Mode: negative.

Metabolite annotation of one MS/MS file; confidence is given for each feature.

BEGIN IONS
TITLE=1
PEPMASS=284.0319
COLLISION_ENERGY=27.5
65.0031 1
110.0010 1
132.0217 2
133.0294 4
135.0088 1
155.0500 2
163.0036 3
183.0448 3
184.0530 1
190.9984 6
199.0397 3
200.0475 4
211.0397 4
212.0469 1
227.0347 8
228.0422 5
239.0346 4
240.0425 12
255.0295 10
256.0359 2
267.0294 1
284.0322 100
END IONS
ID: Not annotated.

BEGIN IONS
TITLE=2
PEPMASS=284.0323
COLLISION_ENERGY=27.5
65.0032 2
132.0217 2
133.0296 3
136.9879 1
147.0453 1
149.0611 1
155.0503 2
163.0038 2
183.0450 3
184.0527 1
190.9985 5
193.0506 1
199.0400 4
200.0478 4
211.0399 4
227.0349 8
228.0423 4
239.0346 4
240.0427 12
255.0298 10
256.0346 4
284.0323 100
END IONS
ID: Not annotated.

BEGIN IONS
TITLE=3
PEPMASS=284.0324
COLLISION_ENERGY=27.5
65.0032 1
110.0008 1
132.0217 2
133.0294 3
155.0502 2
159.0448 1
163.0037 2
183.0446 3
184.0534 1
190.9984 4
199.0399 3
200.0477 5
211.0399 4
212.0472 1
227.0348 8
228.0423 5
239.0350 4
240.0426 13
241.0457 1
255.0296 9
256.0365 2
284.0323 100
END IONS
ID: Unknown.

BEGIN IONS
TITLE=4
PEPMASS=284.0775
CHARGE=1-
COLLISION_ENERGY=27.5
66.0348 44 C4H4N-
93.0347 3
108.0217 26 C6H4O2-•
109.0295 6 C6H5O2- (C6H9NO5 lost)
110.0248 100 C5H4NO2- (C7H10O5 lost)
111.0283 2
152.0115 17 C7H4O4-•
153.0193 10 C7H5O4- (C5H9NO3 lost)
173.0455 6 C7H9O5- (C5H5NO2 lost)
284.0777 4 C12H14NO7- (precursor)
END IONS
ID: Best ion formula, uncertain: C12H14NO7-. Estimated probability 0.82.

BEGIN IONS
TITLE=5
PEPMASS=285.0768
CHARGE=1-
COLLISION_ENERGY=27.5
59.0138 2
65.0033 4 C4HO-
68.9980 2
72.9930 2
110.0009 69
123.0088 4
136.9880 2
137.9959 21
141.9908 4
165.9907 68
166.9939 2
178.9985 4
213.0559 3
242.0582 4
246.0532 3
270.0531 79 C15H10O5-•
271.0565 6
285.0764 100 C16H13O5- (precursor)
END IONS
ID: Composition C16H13O5-; not identified further. Class: Flavonoids. Estimated probability 1.00.

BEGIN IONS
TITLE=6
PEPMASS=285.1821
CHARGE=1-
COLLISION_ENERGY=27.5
59.0138 100 C2H3O2-
83.0503 5 C5H7O-
89.0243 2
225.1608 14 C12H21N2O2- (C2H4O2 lost)
END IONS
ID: Composition C14H25N2O4-; not identified further. Estimated probability 0.99.

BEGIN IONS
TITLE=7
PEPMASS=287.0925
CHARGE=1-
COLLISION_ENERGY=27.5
69.0345 10 C4H5O-
171.0818 9 C12H11O- (C4H4O4 lost)
172.0528 16 C11H8O2-•
185.0606 34 C12H9O2- (C4H6O3 lost)
186.0683 15 C12H10O2-•
187.0763 21 C12H11O2- (C4H4O3 lost)
196.0528 39 C13H8O2-•
199.0398 9 C12H7O3- (C4H8O2 lost)
199.0762 34 C13H11O2- (C3H4O3 lost)
200.0840 14 C13H12O2-•
201.0917 9 C13H13O2- (C3H2O3 lost)
202.0634 12 C12H10O3-•
209.0605 26 C14H9O2- (C2H6O3 lost)
213.0555 16 C13H9O3- (C3H6O2 lost)
214.0634 42 C13H10O3-•
215.1072 18 C14H15O2- (C2O3 lost)
223.0764 42 C15H11O2- (CH2O2 + H2O lost)
224.0835 18
225.0918 56 C15H13O2- (CH2O3 lost)
243.1022 100 C15H15O3- (CO2 lost)
244.1054 9
287.0918 38 C16H15O5- (precursor)
END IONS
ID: Composition C16H15O5-; not identified further. Estimated probability 1.00.

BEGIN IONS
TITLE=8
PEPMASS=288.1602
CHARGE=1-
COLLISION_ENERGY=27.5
59.0136 2 C2H3O2-
81.0348 1
92.0506 1
93.0345 1 C6H5O- (C11H17NO2 lost)
108.0453 3 C6H6NO- (C11H16O2 lost)
109.0294 6 C6H5O2- (C11H17NO lost)
121.0292 1
134.0247 35 C7H4NO2- (C10H18O lost)
135.0329 8 C7H5NO2-•
136.0404 34 C7H6NO2- (C10H16O lost)
137.0243 2 C7H5O3- (C10H17N lost)
145.0294 1
148.0404 1
149.0481 1
176.0354 4 C9H6NO3- (C8H16 lost)
177.0423 1
260.0250 1
260.1653 1
288.1603 100 C17H22NO3- (precursor)
END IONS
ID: Ion C17H22NO3-, likely [M-H]- of C17H23NO3; structure open. Estimated probability 0.96.

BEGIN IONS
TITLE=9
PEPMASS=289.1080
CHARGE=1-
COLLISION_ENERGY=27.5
101.0244 12 C4H5O3- (C12H12O2 lost)
147.0452 32 C9H7O2- (C7H10O3 lost)
159.0451 30 C10H7O2- (C6H10O3 lost)
172.0528 39 C11H8O2-•
173.0606 90 C11H9O2- (C5H8O3 lost)
176.0477 22 C10H8O3-•
186.0685 14 C12H10O2-•
187.0403 11 C11H7O3- (C5H10O2 lost)
187.0763 49 C12H11O2- (C4H6O3 lost)
189.0556 19 C11H9O3- (C5H8O2 lost)
189.0919 17 C12H13O2- (C4H4O3 lost)
197.0607 25 C13H9O2- (C3H8O3 lost)
198.0682 12 C13H10O2-•
201.0558 29 C12H9O3- (C4H8O2 lost)
201.0919 81 C13H13O2- (C3H4O3 lost)
204.0790 33 C12H12O3-•
215.0711 37 C13H11O3- (C3H6O2 lost)
216.0788 34 C13H12O3-•
227.1076 98 C15H15O2- (CH2O3 lost)
245.1180 86 C15H17O3- (CO2 lost)
271.0974 16 C16H15O4- (H2O lost)
289.1078 100 C16H17O5- (precursor)
END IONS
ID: Composition C16H17O5-; not identified further. Estimated probability 1.00.

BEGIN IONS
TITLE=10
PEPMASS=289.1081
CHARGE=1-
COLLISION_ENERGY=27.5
172.0529 39 C11H8O2-•
174.0321 21 C10H6O3-•
186.0683 11 C12H10O2-•
187.0763 35 C12H11O2- (C4H6O3 lost)
189.0192 33
199.0399 40 C12H7O3- (C4H10O2 lost)
200.0477 71 C12H8O3-•
201.0555 35 C12H9O3- (C4H8O2 lost)
201.0914 11
203.0711 14 C12H11O3- (C4H6O2 lost)
204.0426 32 C11H8O4-•
214.0632 12 C13H10O3-•
215.0711 85 C13H11O3- (C3H6O2 lost)
227.0349 18 C13H7O4- (C3H10O lost)
228.0427 86 C13H8O4-•
228.0766 12
229.0504 25 C13H9O4- (C3H8O lost)
229.0865 39 C14H13O3- (C2H4O2 lost)
239.0713 17 C15H11O3- (CH6O2 lost)
257.0817 100 C15H13O4- (CH4O lost)
271.0250 14
289.1080 47 C16H17O5- (precursor)
END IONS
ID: Composition C16H17O5-; not identified further. Estimated probability 1.00.

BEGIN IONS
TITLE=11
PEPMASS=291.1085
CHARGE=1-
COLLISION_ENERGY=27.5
59.0138 35 C2H3O2-
93.0345 6 C6H5O- (C6H14O7 lost)
111.0451 3
117.0557 100 C5H9O3- (C7H10O5 lost)
118.0589 2
155.0348 3
173.0453 20 C7H9O5- (C5H10O3 lost)
291.1083 11 C12H19O8- (precursor)
END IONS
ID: Composition C12H19O8-; not identified further. Class: Organooxygen compounds. Estimated probability 1.00.

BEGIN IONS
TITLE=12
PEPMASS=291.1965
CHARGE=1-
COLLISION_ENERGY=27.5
71.0218 1
95.0500 1
125.0605 1
148.0891 2
150.1048 1
151.1129 1
163.1125 1 C11H15O- (C7H12O2 lost)
165.1283 23 C11H17O- (C7H10O2 lost)
166.1317 1
175.1124 1
176.1202 1
177.1284 1
191.1444 1
217.1588 1
247.2066 11 C17H27O- (CO2 lost)
248.2100 1
273.1857 6 C18H25O2- (H2O lost)
274.1895 1
291.1964 100 C18H27O3- (precursor)
END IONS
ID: Ion C18H27O3-, likely [M-H]- of C18H28O3; structure open. Class: Fatty Acyls. Estimated probability 0.99.
Ranked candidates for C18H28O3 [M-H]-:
- 8-[3-oxo-2-[(E)-pent-2-enyl]cyclopenten-1-yl]octanoic acid, CCC=CCC1=C(CCCCCCCC(=O)O)CCC1=O, p=0.28
- 10-OPDA, CCC=CCC1C=CC(=O)C1CCCCCCCC(=O)O, p=0.12
- CCCCC=CC1CCC(=O)C1CC=CCCCC(=O)O, p=0.04
- something else, p=0.56

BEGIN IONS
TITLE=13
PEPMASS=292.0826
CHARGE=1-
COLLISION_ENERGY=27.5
59.0136 3
71.0137 4 C3H3O2-
93.0346 35 C6H5O- (C8H9NO5 lost)
114.0195 8 C4H4NO3- (C10H10O3 lost)
117.0345 7 C8H5O- (C6H9NO5 lost)
119.0503 78 C8H7O- (C6H7NO5 lost)
130.0424 5
144.0458 13 C9H6NO- (C5H8O5 lost)
145.0296 19 C9H5O2- (C5H9NO4 lost)
145.0663 6 C10H9O- (C4H5NO5 lost)
146.0611 17 C9H8NO- (C5H6O5 lost)
147.0452 8 C9H7O2- (C5H7NO4 lost)
162.0560 10 C9H8NO2- (C5H6O4 lost)
172.0765 10 C11H10NO- (C3H4O5 lost)
173.0473 5
173.0608 9 C11H9O2- (C3H5NO4 lost)
188.0716 100 C11H10NO2- (C3H4O4 lost)
189.0748 6
214.0506 3
216.0666 39 C12H10NO3- (C2H4O3 lost)
217.0698 4
260.0563 11 C13H10NO5- (CH4O lost)
END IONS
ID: Ion C14H14NO6-, likely [M-H]- of C14H15NO6; structure open. Class: Carboxylic acids and derivatives. Estimated probability 1.00.

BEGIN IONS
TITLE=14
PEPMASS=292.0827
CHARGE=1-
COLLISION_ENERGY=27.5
59.0138 5 C2H3O2-
71.0138 3
85.0295 2
89.0246 2
93.0345 3
102.0560 12 C4H8NO2- (C10H6O4 lost)
117.0348 4
119.0502 100 C8H7O- (C6H7NO5 lost)
120.0536 3
128.0354 27 C5H6NO3- (C9H8O3 lost)
145.0295 27 C9H5O2- (C5H9NO4 lost)
146.0459 48 C5H8NO4- (C9H6O2 lost)
147.0455 2
163.0400 18 C9H7O3- (C5H7NO3 lost)
172.0251 3
202.0871 7 C12H12NO2- (C2H2O4 lost)
204.1030 2
230.0815 3
248.0924 4
274.0724 10 C14H12NO5- (H2O lost)
292.0826 33 C14H14NO6- (precursor)
END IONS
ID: Composition C14H14NO6-; not identified further. Class: Carboxylic acids and derivatives. Estimated probability 1.00.

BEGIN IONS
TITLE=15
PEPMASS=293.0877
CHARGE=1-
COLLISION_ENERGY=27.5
59.0138 84 C2H3O2-
69.0346 10 C4H5O-
71.0138 86 C3H3O2-
73.0294 12 C3H5O2-
81.0345 5 C5H5O-
83.0139 8 C4H3O2-
85.0295 10 C4H5O2-
87.0086 16 C3H3O3-
89.0244 100 C3H5O3-
97.0294 14 C5H5O2- (C6H12O7 lost)
99.0088 13 C4H3O3- (C7H14O6 lost)
101.0244 12 C4H5O3- (C7H12O6 lost)
113.0247 8 C5H5O3- (C6H12O6 lost)
115.0402 6 C5H7O3- (C6H10O6 lost)
123.0454 6 C7H7O2- (C4H10O7 lost)
125.0244 38 C6H5O3- (C5H12O6 lost)
130.9987 6 C4H3O5- (C7H14O4 lost)
131.0350 5 C5H7O4- (C6H10O5 lost)
147.0451 7 C9H7O2- (C2H10O7 lost)
149.0455 5 C5H9O5- (C6H8O4 lost)
233.0663 22 C9H13O7- (C2H4O2 lost)
293.0873 8 C11H17O9- (precursor)
END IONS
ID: Composition C11H17O9-; not identified further. Class: Organooxygen compounds. Estimated probability 0.94.

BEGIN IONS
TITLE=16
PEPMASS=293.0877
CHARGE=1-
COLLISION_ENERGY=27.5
59.0138 100 C2H3O2-
69.0345 9 C4H5O-
71.0138 93 C3H3O2-
72.9930 8 C2HO3-
73.0294 13 C3H5O2-
83.0138 7 C4H3O2-
85.0295 15 C4H5O2-
88.0403 5
89.0244 100 C3H5O3-
97.0295 11 C5H5O2- (C6H12O7 lost)
99.0087 14 C4H3O3- (C7H14O6 lost)
101.0245 22 C4H5O3- (C7H12O6 lost)
113.0244 11 C5H5O3- (C6H12O6 lost)
115.0400 6 C5H7O3- (C6H10O6 lost)
119.0350 7 C4H7O4- (C7H10O5 lost)
125.0244 32 C6H5O3- (C5H12O6 lost)
131.0350 7 C5H7O4- (C6H10O5 lost)
131.0714 8 C6H11O3- (C5H6O6 lost)
132.0302 16
149.0455 6 C5H9O5- (C6H8O4 lost)
233.0664 20 C9H13O7- (C2H4O2 lost)
293.0873 11 C11H17O9- (precursor)
END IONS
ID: Composition C11H17O9-; not identified further. Class: Organooxygen compounds. Estimated probability 0.94.

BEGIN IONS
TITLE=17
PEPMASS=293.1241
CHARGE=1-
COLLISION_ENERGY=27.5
58.0058 2
59.0138 43 C2H3O2-
71.0138 19 C3H3O2-
73.0294 1
83.0139 2
85.0296 5 C4H5O2-
85.0658 14 C5H9O-
89.0244 20 C3H5O3-
101.0244 12 C4H5O3- (C8H16O5 lost)
113.0244 8 C5H5O3- (C7H16O5 lost)
113.0608 3 C6H9O2- (C6H12O6 lost)
115.0765 3 C6H11O2- (C6H10O6 lost)
119.0350 9 C4H7O4- (C8H14O4 lost)
127.0765 2
131.0714 59 C6H11O3- (C6H10O5 lost)
132.0746 2
146.0457 1
173.0817 2
293.1241 100 C12H21O8- (precursor)
END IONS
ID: Composition C12H21O8-; not identified further. Estimated probability 1.00.

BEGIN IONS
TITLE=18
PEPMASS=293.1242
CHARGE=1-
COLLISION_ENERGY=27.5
58.0057 2
59.0138 35 C2H3O2-
71.0138 17 C3H3O2-
72.9930 1
83.0138 2
85.0294 4 C4H5O2-
85.0658 12 C5H9O-
89.0244 18 C3H5O3-
95.0138 1
101.0243 11 C4H5O3- (C8H16O5 lost)
113.0246 7 C5H5O3- (C7H16O5 lost)
113.0606 3 C6H9O2- (C6H12O6 lost)
115.0764 2
119.0350 9 C4H7O4- (C8H14O4 lost)
127.0765 1
131.0713 56 C6H11O3- (C6H10O5 lost)
132.0744 2
143.0352 1
173.0815 2
179.0564 1
293.1240 100 C12H21O8- (precursor)
END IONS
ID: Composition C12H21O8-; not identified further. Estimated probability 1.00.

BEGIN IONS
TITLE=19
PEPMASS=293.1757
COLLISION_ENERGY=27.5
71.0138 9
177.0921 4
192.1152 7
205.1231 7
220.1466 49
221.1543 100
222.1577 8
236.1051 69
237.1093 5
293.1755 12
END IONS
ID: Unassigned.

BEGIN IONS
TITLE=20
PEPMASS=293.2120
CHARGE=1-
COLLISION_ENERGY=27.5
59.0138 2 C2H3O2-
121.1019 1
179.1449 1 C12H19O- (C6H10O2 lost)
195.1391 11 C12H19O2- (C6H10O lost)
196.1464 1
223.1339 12 C13H19O3- (C5H10 lost)
224.1383 1
228.1380 1
256.1326 5
275.2010 9
293.2122 100 C18H29O3- (precursor)
END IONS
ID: Lipid FA 18:3;O (C18H30O3, [M-H]-), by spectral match. (fatty acid)

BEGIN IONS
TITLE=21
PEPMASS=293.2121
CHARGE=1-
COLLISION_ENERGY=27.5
57.0345 5 C3H5O-
59.0137 2 C2H3O2-
97.0655 1
113.0972 20 C7H13O- (C11H16O2 lost)
121.1022 1
135.1179 1 C10H15- (C8H14O3 lost)
139.1125 2 C9H15O- (C9H14O2 lost)
149.0971 1
156.1700 1
167.1075 2 C10H15O2- (C8H14O lost)
171.1024 1
177.1286 1 C12H17O- (C6H12O2 lost)
177.1458 1
179.1073 2 C11H15O2- (C7H14O lost)
185.8831 1
195.1389 3 C12H19O2- (C6H10O lost)
244.0812 1
249.2222 2 C17H29O- (CO2 lost)
275.2016 2 C18H27O2- (H2O lost)
293.2119 100 C18H29O3- (precursor)
END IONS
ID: C18H30O3, [M-H]-: FA 18:3;O or an isomer (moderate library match). Only the carbons, unsaturation and extra oxygens of the chain are known. Compound class: fatty acid.

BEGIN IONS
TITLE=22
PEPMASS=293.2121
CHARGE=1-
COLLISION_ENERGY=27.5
57.0344 1
97.0657 1
123.0815 1
125.0968 4 C8H13O- (C10H16O2 lost)
141.1283 2 C9H17O- (C9H12O2 lost)
149.0969 2 C10H13O- (C8H16O2 lost)
185.1180 12 C10H17O3- (C8H12 lost)
197.1179 3 C11H17O3- (C7H12 lost)
249.2220 1 C17H29O- (CO2 lost)
293.2121 100 C18H29O3- (precursor)
END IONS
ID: [M-H]- of FA 18:3;O, C18H30O3; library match, given at the level the spectrum supports. The places of the oxygens and of any double bond are not determined. Belongs to fatty acid.

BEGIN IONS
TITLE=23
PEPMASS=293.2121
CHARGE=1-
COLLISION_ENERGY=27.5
59.0137 4 C2H3O2-
121.1023 40 C9H13- (C9H16O3 lost)
171.1026 79 C9H15O3- (C9H14 lost)
172.1058 4
177.1649 3
185.1181 4 C10H17O3- (C8H12 lost)
231.2114 5 C17H27- (CH2O3 lost)
275.2014 100 C18H27O2- (H2O lost)
276.2049 10
293.2121 57 C18H29O3- (precursor)
END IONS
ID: C18H30O3, seen as [M-H]-: FA 18:3;O. Only the carbons, unsaturation and extra oxygens of the chain are known. Compound class: fatty acid.

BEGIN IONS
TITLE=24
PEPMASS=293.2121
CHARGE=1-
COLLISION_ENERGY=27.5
59.0138 2 C2H3O2-
61.9882 1
71.0138 2 C3H3O2-
87.0089 1 C3H3O3-
89.0244 1 C3H5O3-
96.9600 1
117.0344 1 C8H5O- (C10H24O2 lost)
121.1022 3 C9H13- (C9H16O3 lost)
145.0298 1
161.0452 1
171.1025 6 C9H15O3- (C9H14 lost)
192.1154 1 C12H16O2-•
193.1595 1 C13H21O- (C5H8O2 lost)
195.1393 1 C12H19O2- (C6H10O lost)
220.1471 3 C14H20O2-•
221.1544 5 C14H21O2- (C4H8O lost)
223.1332 1
225.1494 1 C13H21O3- (C5H8 lost)
236.1055 5
275.2015 10 C18H27O2- (H2O lost)
276.2042 1
293.2119 100 C18H29O3- (precursor)
END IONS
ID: Composition C18H29O3-; not identified further. Class: Fatty Acyls. Estimated probability 1.00.

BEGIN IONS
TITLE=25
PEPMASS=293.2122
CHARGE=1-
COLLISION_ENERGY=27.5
57.0344 1 C3H5O-
59.0138 7 C2H3O2-
61.9881 2
71.0138 3 C3H3O2-
89.0242 2 C3H5O3-
96.9600 2
136.0889 2
145.0292 2
151.1130 3 C10H15O- (C8H14O2 lost)
161.0453 2
169.1228 2 C10H17O2- (C8H12O lost)
193.1598 3 C13H21O- (C5H8O2 lost)
197.1181 31 C11H17O3- (C7H12 lost)
198.1220 2
220.1465 5 C14H20O2-•
221.1544 9 C14H21O2- (C4H8O lost)
231.2108 2
236.1052 6
249.1848 2
275.2013 22 C18H27O2- (H2O lost)
276.2052 2
293.2119 100 C18H29O3- (precursor)
END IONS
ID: Composition C18H29O3-; not identified further. Class: Fatty Acyls. Estimated probability 1.00.
